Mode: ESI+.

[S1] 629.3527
59.0494/0.114 [C3H7O+]  67.0543/0.117 [C5H7+]  81.0699/0.127 [C6H9+]  83.0855/0.111 [C6H11+]  89.0597/0.126 [C4H9O2+]  95.0855/0.110 [C7H11+]  97.1012/0.253 [C7H13+]  107.0855/0.222 [C8H11+]  109.1011/0.214 [C8H13+]  125.0960/0.454 [C8H13O+]  133.1011/0.301 [C10H13+]  151.1116/0.290 [C10H15O+]  153.0910/0.119 [C9H13O2+]  189.1121/0.394 [C9H17O4+]  227.1276/1.000 [C12H19O4+]  253.1431/0.428 [C14H21O4+]  397.2218/0.127 [C21H33O7+]  405.2265/0.119 [C23H33O6+]  423.2374/0.358 [C23H35O7+]  441.2478/0.239 [C23H37O8+ loss of C9H16O4]  593.3295/0.161 [C32H49O10+ loss of 2 H2O]  611.3394/0.139
Interpretation: Likely formula C32H52O12 ([M+H]+, ion C32H53O12+). (p = 0.77). Retention time: 6.1 min.

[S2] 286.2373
57.0701/0.052 [C4H9+]  71.0856/0.043 [C5H11+]  81.0699/0.043 [C6H9+]  86.0600/1.000 [C4H8NO+]  87.0440/0.071 [C4H7O2+ loss of C12H25NO]  95.0855/0.069 [C7H11+ loss of C9H21NO3]  104.0705/0.263 [C4H10NO2+ loss of C12H22O]  109.1012/0.044 [C8H13+ loss of C8H19NO3]  113.0596/0.299 [C6H9O2+ loss of C10H23NO]  251.2005/0.055 [C16H27O2+ loss of H2O + NH3]  286.2375/0.073 [C16H32NO3+ (precursor)]
Interpretation: Ion formula C16H32NO3+; adduct and structure open. Class: Carboxylic acids and derivatives. (p = 1.00). Retention time: 6.1 min.

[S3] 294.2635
57.0701/0.333 [C4H9+]  67.0543/0.275 [C5H7+]  69.0699/0.262 [C5H9+]  71.0855/0.631 [C5H11+]  81.0698/0.448 [C6H9+]  83.0855/0.298 [C6H11+]  85.1011/0.246 [C6H13+]  89.0596/1.000  93.0698/0.306 [C7H9+]  95.0491/0.245 [C6H7O+ loss of C9H29NO3]  95.0854/0.453 [C7H11+ loss of C8H25NO4]  107.0855/0.247 [C8H11+ loss of C7H25NO4]  109.0648/0.281 [C7H9O+ loss of C8H27NO3]  109.1011/0.244 [C8H13+ loss of C7H23NO4]  119.0855/0.216 [C9H11+ loss of C6H25NO4]  121.1011/0.261 [C9H13+ loss of C6H23NO4]  133.0856/0.297  151.0961/0.704 [C6H15O4+ loss of C9H21N]  151.1112/0.316 [C10H15O+ loss of C5H21NO3]  167.1428/0.216  277.2151/0.755  277.2380/0.238 [C15H33O4+ loss of NH3]
Interpretation: Likely formula C15H32O4 ([M+NH4]+, ion C15H36NO4+). (p = 0.92). Retention time: 6.1 min.
Chance of each structure for C15H32O4 [M+NH4]+: 2-[2-(2-nonoxyethoxy)ethoxy]ethanol, CCCCCCCCCOCCOCCOCCO (0.21); 2-[2-(2-nonan-2-yloxyethoxy)ethoxy]ethanol, CCCCCCCC(C)OCCOCCOCCO (0.03); other (0.76)

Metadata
Source given for the study: built environment
Acquired on: Q Exactive
Preparation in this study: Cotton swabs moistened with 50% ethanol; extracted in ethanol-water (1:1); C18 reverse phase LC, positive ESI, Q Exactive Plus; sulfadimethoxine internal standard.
Extract: 50% ethanol
Method: C18 positive ESI Q Exactive Plus
Material: metal surface swab
Setting: teaching building
Surface location: stair_handrail
Data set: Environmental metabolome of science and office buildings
